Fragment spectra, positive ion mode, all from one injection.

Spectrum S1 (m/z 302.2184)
(60.0561,20)
(70.0654,100) <C4H8N+>
(84.0809,4) <C5H10N+>
(86.0965,6) <C5H12N+>
(88.0757,5) <C4H10NO+>
(112.0869,19) <C5H10N3+>
(115.0867,4) <C5H11N2O+>
(138.0526,3)
(140.0818,6) <C6H10N3O+>
(146.1177,6)
(155.0427,10)
(157.1086,9) <C6H13N4O+>
(188.1113,3)
(204.0632,6)
(205.0664,4)
(225.1721,3)
(226.1432,4)
(242.1860,9) <C12H24N3O2+ (loss of CH4N2O)>
(243.1701,10) <C12H23N2O3+ (loss of CH5N3)>
(268.1648,3)
(285.1917,27) <C13H25N4O3+ (loss of NH3)>
(302.2183,92) <C13H28N5O3+ (precursor)>
Best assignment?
Level 3: related to the [M+H]+ ion of 2-(2-amino-5-carbamimidamidopentanamido)-3-methylpentanoic acid, CCC(C)C(NC(=O)C(N)CCCN=C(N)N)C(=O)O, with +CH2 (+14.0157 Da). 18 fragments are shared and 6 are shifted. Likely C13H27N5O3, observed as [M+H]+. The scaffold is a hypothesis. It comes off at 1.2 min.

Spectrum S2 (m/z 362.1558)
(70.0655,32) <C4H8N+>
(72.0811,89) <C4H10N+>
(74.0604,5) <C3H8NO+>
(84.0445,33) <C4H6NO+>
(84.0810,40) <C5H10N+>
(86.0966,40) <C5H12N+>
(102.0548,18) <C4H8NO2+>
(110.0712,13) <C5H8N3+>
(116.0708,7) <C5H10NO2+>
(127.0868,7) <C6H11N2O+>
(129.1023,69) <C6H13N2O+>
(130.0498,12) <C5H8NO3+>
(142.0864,6) <C7H12NO2+>
(148.0603,41) <C5H10NO4+>
(169.0972,15) <C8H13N2O2+>
(187.1077,100) <C8H15N2O3+>
(201.1238,23) <C9H17N2O3+>
(215.1030,18) <C9H15N2O4+>
(215.1386,5) <C10H19N2O3+>
(229.1183,18) <C10H17N2O4+>
(245.0775,7) <C9H13N2O6+>
(335.0921,15)
Annotation?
C14H24N3O8+; most likely C14H23N3O8 as [M+H]+. No structure assigned. (p = 0.96). It comes off at 1.2 min.

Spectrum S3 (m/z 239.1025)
(70.0655,24)
(84.0445,12)
(84.0810,11)
(84.9598,3)
(86.0965,7)
(110.0711,7)
(119.0493,3) <C8H7O+>
(123.0444,4) <C7H7O2+>
(129.0660,6)
(129.1024,7)
(136.0757,100) <C8H10NO+>
(137.0794,3)
(140.0683,2)
(147.0446,3) <C9H7O2+ (loss of C2H8N2O2)>
(152.0314,2)
(165.0546,51) <C9H9O3+ (loss of C2H6N2O)>
(182.0813,54) <C9H12NO3+ (loss of C2H3NO)>
(193.0971,27) <C10H13N2O2+ (loss of CH2O2)>
(198.9910,3)
(239.1027,3) <C11H15N2O4+ (precursor)>
What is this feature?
Formula C11H14N2O4, ion [M+H]+. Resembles Gly-Tyr (NCC(=O)NC(Cc1ccc(O)cc1)C(=O)O) but not peak for peak; possibly an isomer. Class: Organic acids and derivatives > Carboxylic acids and derivatives. It comes off at 1.3 min.

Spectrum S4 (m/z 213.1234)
(61.0110,2)
(70.0654,100) <C4H8N+>
(71.0687,3)
(72.0811,2)
(86.0965,4) <C5H12N+>
(116.0706,26) <C5H10NO2+ (loss of C5H7NO)>
(149.9404,2)
(213.1234,33) <C10H17N2O3+ (precursor)>
Which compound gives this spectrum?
C10H17N2O3+; most likely C10H16N2O3 as [M+H]+. No structure assigned. Class: Carboxylic acids and derivatives. (p = 0.99). It comes off at 1.3 min.
Candidates for C10H16N2O3 [M+H]+, with the chance of each: Pro-Pro, O=C(O)C1CCCN1C(=O)C1CCCN1 (0.36) | something else (0.64)

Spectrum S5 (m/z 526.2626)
(70.0654,5) <C4H8N+>
(86.0965,27) <C5H12N+>
(110.0713,100) <C5H8N3+>
(138.0661,3)
(156.0768,5) <C6H10N3O2+>
(166.0612,2)
(169.0609,6) <C7H9N2O3+>
(181.1091,3)
(187.0717,6)
(209.1033,14) <C9H13N4O2+>
(227.1140,38) <C9H15N4O3+>
(283.1263,2)
(308.1718,2)
(391.2093,3)
(397.2190,5) <C17H29N6O5+>
(409.2206,2)
(419.2016,3)
(437.2138,3)
(463.2170,2)
(508.2495,6) <C22H34N7O7+ (loss of H2O)>
(526.2618,7) <C22H36N7O8+ (precursor)>
What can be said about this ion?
C22H36N7O8+; most likely C22H35N7O8 as [M+H]+. No structure assigned. Class: Polypeptides. (p = 1.00). It comes off at 1.3 min.
Candidates for C22H35N7O8 [M+H]+, with the chance of each: CCC(C)C(NC(=O)CNC(=O)C(N)CCC(=O)O)C(=O)NC(Cc1cnc[nH]1)C(=O)NC(C)C(=O)O (in silico) (0.14) | CC(C)CC(NC(=O)CNC(=O)C(N)CCC(=O)O)C(=O)NC(Cc1cnc[nH]1)C(=O)NC(C)C(=O)O (0.08) | something else (0.78)

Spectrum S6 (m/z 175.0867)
(55.0184,24) <C3H3O+>
(69.0338,5) <C4H5O+>
(70.0656,7) <C4H8N+>
(71.0495,15) <C4H7O+>
(86.0600,5) <C4H8NO+ (loss of C6H3N)>
(88.0216,5)
(91.0543,45) <C7H7+ (loss of C3H4N2O)>
(92.9003,10)
(102.0549,5)
(115.0211,6)
(118.0652,70) <C8H8N+ (loss of C2H3NO)>
(125.0026,8)
(129.1023,4)
(130.0323,6)
(130.0653,39) <C9H8N+ (loss of CH3NO)>
(132.0480,15)
(133.9270,7)
(151.9376,30)
(157.0762,100) <C10H9N2+ (loss of H2O)>
(158.0602,32) <C10H8NO+ (loss of NH3)>
(158.0795,7)
(175.0862,14) <C10H11N2O+ (precursor)>
Identity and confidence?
C10H11N2O+; most likely C10H10N2O as [M+H]+. No structure assigned. (p = 0.90). It comes off at 1.3 min.
Candidates for C10H10N2O [M+H]+, with the chance of each: 2-amino-1-(1H-indol-3-yl)ethanone, NCC(=O)c1c[nH]c2ccccc12 (0.32) | something else (0.68)

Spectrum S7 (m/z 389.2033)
(83.0605,18) <C4H7N2+>
(84.0445,100) <C4H6NO+>
(86.0965,70) <C5H12N+>
(101.0710,8) <C4H9N2O+>
(102.0550,38) <C4H8NO2+>
(129.0658,90) <C5H9N2O2+>
(132.1019,83) <C6H14NO2+>
(147.0763,12) <C5H11N2O3+>
(167.0816,10) <C8H11N2O2+>
(195.0764,26) <C9H11N2O3+>
(197.1283,20) <C10H17N2O2+>
(212.1030,52) <C9H14N3O3+>
(213.0871,11) <C9H13N2O4+>
(223.0716,10)
(230.1136,7) <C9H16N3O4+>
(240.0979,80) <C10H14N3O4+>
(241.0817,17) <C10H13N2O5+>
(243.1339,26) <C11H19N2O4+>
(258.1081,19) <C10H16N3O5+>
(308.1593,6) <C15H22N3O4+ (loss of CH7NO3)>
(354.1657,10) <C16H24N3O6+ (loss of H2O + NH3)>
(371.1926,26) <C16H27N4O6+ (loss of H2O)>
What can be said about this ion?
C16H29N4O7+; most likely C16H28N4O7 as [M+H]+. No structure assigned. (p = 1.00). It comes off at 1.3 min.

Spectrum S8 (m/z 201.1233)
(55.0548,8) <C4H7+>
(69.0701,10) <C5H9+>
(70.0655,13) <C4H8N+>
(72.0811,85) <C4H10N+>
(74.0967,3)
(84.0445,28) <C4H6NO+>
(84.0808,11) <C5H10N+>
(86.0965,42) <C5H12N+>
(88.0394,8) <C3H6NO2+>
(98.0235,6) <C4H4NO2+>
(102.0550,32) <C4H8NO2+ (loss of C5H9NO)>
(110.0964,14) <C7H12N+ (loss of C2H5NO3)>
(138.0914,90) <C8H12NO+ (loss of CH5NO2)>
(141.1025,9) <C7H13N2O+ (loss of C2H4O2)>
(155.1182,7) <C8H15N2O+ (loss of CH2O2)>
(155.9739,11)
(156.1020,100) <C8H14NO2+ (loss of CH3NO)>
(173.1288,9) <C8H17N2O2+ (loss of CO)>
(177.9569,10)
(183.1129,42) <C9H15N2O2+ (loss of H2O)>
(184.0968,7) <C9H14NO3+ (loss of NH3)>
(201.1230,28) <C9H17N2O3+ (precursor)>
Annotation?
Composition C9H17N2O3+; not identified further. Class: Carboxylic acids and derivatives. (p = 1.00). It comes off at 1.3 min.

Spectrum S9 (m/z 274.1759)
(68.0498,5) <C4H6N+>
(69.0702,3)
(70.0654,12) <C4H8N+>
(84.0445,16) <C4H6NO+>
(85.0760,3)
(86.0601,5) <C4H8NO+>
(86.0965,63) <C5H12N+>
(95.0492,4)
(110.0713,3)
(113.0597,17) <C6H9O2+>
(114.0550,10) <C5H8NO2+>
(116.0705,3)
(130.0863,16) <C6H12NO2+>
(131.0815,12) <C5H11N2O2+>
(144.0655,73) <C6H10NO3+>
(145.0972,6) <C6H13N2O2+>
(146.0811,9) <C6H12NO3+>
(161.0921,100) <C6H13N2O3+>
(162.0958,4)
(163.1077,14) <C6H15N2O3+>
(257.1492,4)
(274.1760,11) <C12H24N3O4+ (precursor)>
Annotation?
C12H24N3O4+; most likely C12H23N3O4 as [M+H]+. No structure assigned. Class: Carboxylic acids and derivatives. (p = 0.95). It comes off at 1.4 min.
Candidates for C12H23N3O4 [M+H]+, with the chance of each: COC(=O)C(CCC(N)=O)NC(=O)C(N)CC(C)C (in silico) (0.13) | CCC(C)C(N)C(=O)NC(CCC(N)=O)C(=O)OC (in silico) (0.05) | something else (0.82)

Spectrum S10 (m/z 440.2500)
(70.0654,45) <C4H8N+>
(84.0807,2)
(86.0965,11) <C5H12N+>
(116.0705,15) <C5H10NO2+>
(129.1021,2)
(141.1021,3)
(155.1180,4)
(183.1124,3)
(200.1393,15) <C9H18N3O2+>
(212.1032,7) <C9H14N3O3+>
(213.1233,100) <C10H17N2O3+>
(214.1265,6)
(229.1291,2)
(245.1133,3)
What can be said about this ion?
C20H34N5O6+; most likely C20H33N5O6 as [M+H]+. No structure assigned. Class: Polypeptides. (p = 0.99). It comes off at 1.4 min.
Candidates for C20H33N5O6 [M+H]+, with the chance of each: CCC(C)C(NC(=O)C(N)CC(N)=O)C(=O)N1CCCC1C(=O)N1CCCC1C(=O)O (in silico) (0.15) | something else (0.85)

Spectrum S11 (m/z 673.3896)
(70.0655,3)
(84.0809,6) <C5H10N+>
(138.0526,17) <C5H9NNaO2+>
(233.1260,4)
(235.1050,4) <C10H16N2NaO3+>
(251.1368,23) <C11H20N2NaO3+>
(348.1896,100) <C16H27N3NaO4+>
(349.1936,10)
What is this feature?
Composition C32H54N6NaO8+; not identified further. Class: Polypeptides. (p = 0.99). It comes off at 1.4 min.

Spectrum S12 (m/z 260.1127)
(67.0546,7) <C5H7+>
(69.0338,4)
(70.0654,3)
(71.0494,7) <C4H7O+>
(85.0649,3)
(95.0491,16) <C6H7O+>
(113.0596,71) <C6H9O2+>
(115.0389,5) <C5H7O3+>
(128.0705,12) <C6H10NO2+>
(130.0498,100) <C5H8NO3+>
(131.0533,2)
(148.0603,20) <C5H10NO4+>
(242.1021,8) <C11H16NO5+ (loss of H2O)>
(260.1125,8) <C11H18NO6+ (precursor)>
Annotation?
Composition C11H18NO6+; not identified further. (p = 1.00). It comes off at 1.4 min.

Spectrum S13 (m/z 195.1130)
(58.0656,7) <C3H8N+>
(70.0654,40) <C4H8N+>
(72.9373,2)
(89.0594,2)
(98.0601,13) <C5H8NO+ (loss of C5H7NO)>
(109.9585,2)
(110.0711,1)
(113.9637,18)
(120.0803,3) <C8H10N+ (loss of C2H5NO2)>
(125.0705,2) <C6H9N2O+ (loss of C4H6O)>
(131.9742,8)
(135.0440,20) <C8H7O2+ (loss of C2H8N2)>
(136.0473,3)
(154.9411,2)
(172.9533,8)
(195.1124,100) <C10H15N2O2+ (precursor)>
Annotation?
Composition C10H15N2O2+; not identified further. Class: Carboxylic acids and derivatives. May be an in-source fragment. (p = 0.97). It comes off at 1.4 min.

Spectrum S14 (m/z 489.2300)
(70.0290,35) <C3H4NO+>
(70.0655,40) <C4H8N+>
(72.0810,56) <C4H10N+>
(84.0444,100) <C4H6NO+>
(86.0965,75) <C5H12N+>
(87.0554,79) <C3H7N2O+>
(102.0548,90) <C4H8NO2+>
(129.1023,49) <C6H13N2O+>
(130.0499,40) <C5H8NO3+>
(166.0862,48) <C9H12NO2+>
(187.1077,34) <C8H15N2O3+>
(199.0710,34) <C8H11N2O4+>
(200.1400,30) <C9H18N3O2+>
(212.0917,48) <C10H14NO4+>
(215.1389,41) <C10H19N2O3+>
(217.0817,60) <C8H13N2O5+>
(229.1184,87) <C10H17N2O4+>
(244.0929,42) <C9H14N3O5+>
(245.0766,71) <C9H13N2O6+>
(246.1443,94) <C10H20N3O4+>
(359.1194,37) <C13H19N4O8+>
(360.1032,37) <C13H18N3O9+>
What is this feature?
C19H33N6O9+; most likely C19H32N6O9 as [M+H]+. No structure assigned. Class: Polypeptides. (p = 0.93). It comes off at 1.4 min.
Candidates for C19H32N6O9 [M+H]+, with the chance of each: CCC(C)C(NC(=O)C(CC(N)=O)NC(=O)C(CCC(=O)O)NC(=O)C(N)CC(N)=O)C(=O)O (0.10) | CC(C)CC(NC(=O)C(CC(N)=O)NC(=O)C(CCC(=O)O)NC(=O)C(N)CC(N)=O)C(=O)O (in silico) (0.08) | something else (0.82)

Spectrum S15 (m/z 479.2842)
(70.0654,3)
(84.0809,2)
(86.0966,3)
(129.1021,4)
(138.0532,17) <C5H9NNaO2+>
(154.0837,13) <C6H13NNaO2+>
(168.0654,3)
(186.0758,2)
(204.0869,4) <C8H14NO5+>
(251.1364,100) <C11H20N2NaO3+>
(252.1393,6)
What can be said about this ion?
Composition C22H40N4NaO6+; not identified further. Class: Carboxylic acids and derivatives. (p = 0.97). It comes off at 1.5 min.

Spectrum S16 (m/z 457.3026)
(70.0654,66) <C4H8N+>
(72.0811,7) <C4H10N+>
(84.0444,4) <C4H6NO+>
(84.0808,23) <C5H10N+>
(86.0965,69) <C5H12N+>
(110.0714,7) <C5H8N3+>
(116.0705,93) <C5H10NO2+>
(120.0442,8) <C7H6NO+>
(129.1022,25) <C6H13N2O+>
(187.2081,5)
(229.1545,100) <C11H21N2O3+>
(245.0505,5)
(335.7036,5)
(365.7592,6)
(372.1274,9)
(416.1167,22)
Identity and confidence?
Composition C22H41N4O6+; not identified further. Class: Carboxylic acids and derivatives. (p = 0.99). It comes off at 1.5 min.

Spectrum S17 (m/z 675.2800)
(70.0654,100) <C4H8N+>
(72.0810,22) <C4H10N+>
(84.0809,6) <C5H10N+>
(116.0707,8) <C5H10NO2+>
(138.0527,3)
(148.0605,7) <C5H10NO4+>
(157.0974,20) <C7H13N2O2+>
(167.0815,2)
(181.0606,3)
(185.0922,26) <C8H13N2O3+>
(199.0716,6) <C8H11N2O4+>
(217.0822,8) <C8H13N2O5+>
(227.0667,9)
(235.0925,25) <C8H15N2O6+>
(245.0767,13) <C9H13N2O6+>
(251.1376,5)
(252.1399,3)
(314.1338,5) <C13H20N3O6+>
(332.1450,75) <C13H22N3O7+>
(333.1496,7)
(348.1894,17)
(349.1927,18)
Best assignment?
Composition C27H43N6O14+; not identified further. (p = 0.92). It comes off at 1.5 min.

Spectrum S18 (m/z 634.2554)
(84.0444,32) <C4H6NO+>
(84.0810,5) <C5H10N+>
(86.0965,100) <C5H12N+>
(102.0550,73) <C4H8NO2+>
(110.0716,4) <C5H8N3+>
(129.1022,9) <C6H13N2O+>
(130.0498,14) <C5H8NO3+>
(148.0602,29) <C5H10NO4+>
(181.0606,24) <C8H9N2O3+>
(197.1283,13) <C10H17N2O2+>
(199.0713,25) <C8H11N2O4+>
(209.0556,5) <C9H9N2O4+>
(215.1392,10) <C10H19N2O3+>
(217.0825,15) <C8H13N2O5+>
(227.0663,47) <C9H11N2O5+>
(243.1338,20) <C11H19N2O4+>
(245.0764,34) <C9H13N2O6+>
(261.1434,21)
(328.1151,7)
(348.1897,11)
(356.1084,23) <C14H18N3O8+>
(374.1191,26) <C14H20N3O9+>
Best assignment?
C25H40N5O14+; most likely C25H39N5O14 as [M+H]+. No structure assigned. Class: Polypeptides. (p = 0.93). It comes off at 1.5 min.
Candidates for C25H39N5O14 [M+H]+, with the chance of each: CC(C)CC(NC(=O)C(CCC(=O)O)NC(=O)C(CC(=O)O)NC(=O)C(N)CCC(=O)O)C(=O)NC(CCC(=O)O)C(=O)O (in silico) (0.12) | CC(C)CC(NC(=O)C(CCC(=O)O)NC(=O)C(CCC(=O)O)NC(=O)C(CCC(=O)O)NC(=O)C(N)CC(=O)O)C(=O)O (0.04) | something else (0.84)

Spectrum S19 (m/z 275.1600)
(67.0545,13) <C5H7+>
(68.0498,36) <C4H6N+>
(70.0654,62) <C4H8N+>
(84.0444,42) <C4H6NO+>
(84.0808,14) <C5H10N+>
(85.0761,20) <C4H9N2+>
(86.0601,32) <C4H8NO+>
(86.0965,24) <C5H12N+>
(95.0491,26) <C6H7O+>
(110.0712,40)
(113.0596,100) <C6H9O2+>
(114.0550,60) <C5H8NO2+>
(120.0807,11) <C8H10N+>
(128.0706,12) <C6H10NO2+>
(129.1021,12) <C6H13N2O+>
(130.0862,85) <C6H12NO2+>
(131.0814,71) <C5H11N2O2+>
(144.0657,10) <C6H10NO3+>
(145.0971,29) <C6H13N2O2+>
(146.0810,53) <C6H12NO3+>
(163.1076,78) <C6H15N2O3+>
(227.1136,11)
Which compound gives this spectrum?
C12H23N2O5+; most likely C12H22N2O5 as [M+H]+. No structure assigned. Class: Carboxylic acids and derivatives. (p = 0.96). It comes off at 1.5 min.
Candidates for C12H22N2O5 [M+H]+, with the chance of each: COC(=O)C(N)CCCN(O)C(=O)C=C(C)CCO (in silico) (0.19) | something else (0.81)

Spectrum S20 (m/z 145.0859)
(56.0499,7)
(57.0339,66) <C3H5O+ (loss of C4H8O2)>
(61.0110,5)
(71.0494,100) <C4H7O+ (loss of C3H6O2)>
(72.0527,3)
(84.9598,12)
(89.0597,50) <C4H9O2+ (loss of C3H4O)>
(97.0077,4)
(98.0600,30)
(99.0632,4)
(102.9700,2)
(104.0085,3)
(104.0528,2)
(118.0650,53)
(121.9661,3)
(122.0192,67)
(145.0857,45) <C7H13O3+ (precursor)>
What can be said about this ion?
Composition C7H13O3+; not identified further. (p = 0.94). It comes off at 1.5 min.
Candidates for C7H14O4 [M+H-H2O]+, with the chance of each: 1-butyrylglycerol, CCCC(=O)OCC(O)CO (0.46) | 3,3-dihydroxypropyl butanoate, CCCC(=O)OCCC(O)O (0.04) | 2,3-dihydroxypropyl 2-methylpropanoate, CC(C)C(=O)OCC(O)CO (0.03) | something else (0.47)

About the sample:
Source given for the study: food fermentation metagenome
Acquired on: Q Exactive
Preparation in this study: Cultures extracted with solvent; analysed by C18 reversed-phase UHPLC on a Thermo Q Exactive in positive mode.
Method: C18 RP-UHPLC positive, Q Exactive
Data set: cheese cultures - Jan 2018
